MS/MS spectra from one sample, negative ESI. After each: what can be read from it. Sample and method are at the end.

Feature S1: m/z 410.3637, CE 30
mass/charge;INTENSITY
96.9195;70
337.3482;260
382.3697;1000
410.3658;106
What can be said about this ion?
The ion is C25H48NO3-. Class: Fatty Acyls. Confidence 0.90. Retention time: 10.6 min.

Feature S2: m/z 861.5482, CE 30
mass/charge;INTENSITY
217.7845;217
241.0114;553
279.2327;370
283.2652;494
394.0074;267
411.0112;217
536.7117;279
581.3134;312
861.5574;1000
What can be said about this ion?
PI 18:0_18:2, C45H83O13P, [M-H]-; phosphatidylinositol by its class-specific fragments. Retention time: 11.0 min.

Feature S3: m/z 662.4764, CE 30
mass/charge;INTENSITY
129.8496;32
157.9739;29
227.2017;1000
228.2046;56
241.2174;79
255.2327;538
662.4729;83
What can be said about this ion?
Ion C35H69NO8P-, likely [M-H]- of C35H70NO8P; structure open. Class: Glycerophospholipids. Confidence 0.98. Retention time: 11.2 min.

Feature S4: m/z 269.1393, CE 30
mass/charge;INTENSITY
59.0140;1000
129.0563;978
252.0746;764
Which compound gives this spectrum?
The ion is C14H21O5-. Confidence 0.97. Retention time: 11.2 min.

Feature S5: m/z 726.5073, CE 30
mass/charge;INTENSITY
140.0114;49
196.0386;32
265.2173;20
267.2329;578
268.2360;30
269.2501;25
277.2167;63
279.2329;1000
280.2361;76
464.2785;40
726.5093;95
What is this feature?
Level 3: PE 17:1_18:2 | C40H74NO8P | [M-H]-. Retention time: 11.3 min.

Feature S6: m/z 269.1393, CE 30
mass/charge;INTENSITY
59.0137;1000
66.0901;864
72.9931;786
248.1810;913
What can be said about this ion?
The ion is C14H21O5-. Confidence 0.90. Retention time: 11.6 min.

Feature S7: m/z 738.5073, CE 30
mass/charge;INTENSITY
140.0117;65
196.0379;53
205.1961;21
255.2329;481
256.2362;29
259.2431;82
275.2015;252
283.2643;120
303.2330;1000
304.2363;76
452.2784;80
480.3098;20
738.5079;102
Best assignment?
Lipid: PE 16:0_20:4 (C41H74NO8P, [M-H]-). Retention time: 11.7 min.

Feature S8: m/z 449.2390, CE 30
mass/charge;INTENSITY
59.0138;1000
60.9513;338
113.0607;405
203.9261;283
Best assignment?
The ion is C21H37O10-. Another ion of the same compound would help confirm this. Confidence 0.96. Retention time: 11.8 min.

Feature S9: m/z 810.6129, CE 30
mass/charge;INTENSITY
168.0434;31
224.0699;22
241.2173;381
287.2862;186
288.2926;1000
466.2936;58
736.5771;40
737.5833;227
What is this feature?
Unknown. Retention time: 11.8 min.

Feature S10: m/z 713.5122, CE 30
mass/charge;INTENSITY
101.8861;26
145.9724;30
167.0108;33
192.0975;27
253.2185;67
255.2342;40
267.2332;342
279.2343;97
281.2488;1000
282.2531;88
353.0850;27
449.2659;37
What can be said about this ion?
Ion C40H74O8P-, likely [M-H]- of C40H75O8P; structure open. Confidence 0.98. Retention time: 11.9 min.
Chance of each structure for C40H75O8P [M-H]-: CCCCCCCCC=CCCCCCCCC(=O)OCC(COP(=O)(O)OC)OC(=O)CCCCCCCC=CCCCCCCCC (14%) | CCCCCCCC=CCCCCCCCC(=O)OC(COC(=O)CCCCCCCC=CCCCCCCCC)COP(=O)(O)OCC (in silico) (3%) | other (83%)

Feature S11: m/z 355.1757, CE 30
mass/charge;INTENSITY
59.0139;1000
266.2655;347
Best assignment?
The ion is C18H27O7-. Another ion of the same compound would help confirm this. Confidence 0.95. Retention time: 11.9 min.

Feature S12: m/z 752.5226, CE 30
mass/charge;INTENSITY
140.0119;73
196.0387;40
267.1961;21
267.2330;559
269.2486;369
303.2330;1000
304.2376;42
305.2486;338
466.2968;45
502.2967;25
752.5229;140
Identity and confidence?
Level 3: PE 37:4 | C42H76NO8P | [M-H]-. Sum composition; the individual chains are not resolved. Retention time: 11.9 min.

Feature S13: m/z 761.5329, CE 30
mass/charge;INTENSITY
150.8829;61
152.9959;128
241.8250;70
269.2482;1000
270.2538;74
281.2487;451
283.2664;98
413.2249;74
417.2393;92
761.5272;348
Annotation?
PG 17:0_18:1, C41H79O10P, [M-H]-; phosphatidylglycerol (or its isomer BMP) by its class-specific fragments. Retention time: 12.0 min.

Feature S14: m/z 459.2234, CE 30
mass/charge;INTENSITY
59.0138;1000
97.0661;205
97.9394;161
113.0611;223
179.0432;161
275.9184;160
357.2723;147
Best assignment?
The ion is C22H35O10-. Confidence 0.93. Retention time: 12.0 min.

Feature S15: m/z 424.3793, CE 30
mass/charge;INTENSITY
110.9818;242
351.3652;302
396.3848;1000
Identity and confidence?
The ion is C26H50NO3-. Confidence 0.98. Retention time: 12.0 min.

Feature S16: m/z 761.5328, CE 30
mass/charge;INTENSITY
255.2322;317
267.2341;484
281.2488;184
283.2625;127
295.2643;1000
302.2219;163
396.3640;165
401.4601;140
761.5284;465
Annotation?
Ion C41H78O10P-, likely [M-H]- of C41H79O10P; structure open. Class: Glycerophospholipids. Confidence 0.93. Retention time: 12.4 min.

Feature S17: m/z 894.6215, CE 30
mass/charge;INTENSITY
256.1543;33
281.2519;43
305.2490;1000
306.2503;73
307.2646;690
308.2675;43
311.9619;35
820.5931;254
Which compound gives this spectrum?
Ion C50H89NO10P-, likely [M+CH3COO]- of C48H86NO8P; structure open. Class: Glycerophospholipids. Confidence 0.99. Retention time: 12.5 min.

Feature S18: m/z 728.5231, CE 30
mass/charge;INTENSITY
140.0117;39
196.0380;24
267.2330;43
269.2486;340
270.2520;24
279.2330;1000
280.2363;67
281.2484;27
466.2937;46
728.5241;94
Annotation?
Fragments are those of a phosphatidylethanolamine. Mass fits PE 17:0_18:2, C40H76NO8P, as [M-H]-. Retention time: 12.9 min.

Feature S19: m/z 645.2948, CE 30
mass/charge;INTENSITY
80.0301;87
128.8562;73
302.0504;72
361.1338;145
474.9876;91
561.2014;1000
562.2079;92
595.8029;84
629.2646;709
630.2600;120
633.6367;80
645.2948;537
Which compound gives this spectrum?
Level 4: C33H38FN8O5-. Retention time: 13.0 min.

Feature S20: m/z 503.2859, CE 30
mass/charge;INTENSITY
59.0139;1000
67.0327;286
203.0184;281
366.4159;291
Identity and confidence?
The ion is C25H43O10-. Another ion of the same compound would help confirm this. Confidence 0.92. Retention time: 13.3 min.

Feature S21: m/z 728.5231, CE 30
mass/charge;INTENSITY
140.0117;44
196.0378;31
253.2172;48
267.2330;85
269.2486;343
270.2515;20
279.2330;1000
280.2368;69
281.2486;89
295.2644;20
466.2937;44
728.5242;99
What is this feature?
Head-group and chain ions give phosphatidylethanolamine: PE 17:0_18:2, C40H76NO8P, [M-H]-. Retention time: 13.3 min.

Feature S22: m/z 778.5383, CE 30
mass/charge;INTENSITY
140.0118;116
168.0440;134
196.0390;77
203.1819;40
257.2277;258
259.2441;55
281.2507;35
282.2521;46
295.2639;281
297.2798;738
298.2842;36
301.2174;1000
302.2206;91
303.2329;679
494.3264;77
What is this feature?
[M-H]- of PE 39:5, C44H78NO8P (rule-based lipid annotation). Retention time: 13.4 min.

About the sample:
Sample origin: Caenorhabditis elegans
MS platform: Thermo Orbitrap ID-X Tribrid
Sample metadata: time: day 1 adult; genotype: osm-8(dr170) ptr-23(dr180) double mutant; method: negative mode lipidomics, C18; medium: NGM plates with OP50, 51 mM NaCl; material: whole worms (day 1 adults); chromatography: Reversed phase; Thermo Accucore Vanquish C18+ UHPLC (100 x 2.1mm, 1.5um)
Dataset: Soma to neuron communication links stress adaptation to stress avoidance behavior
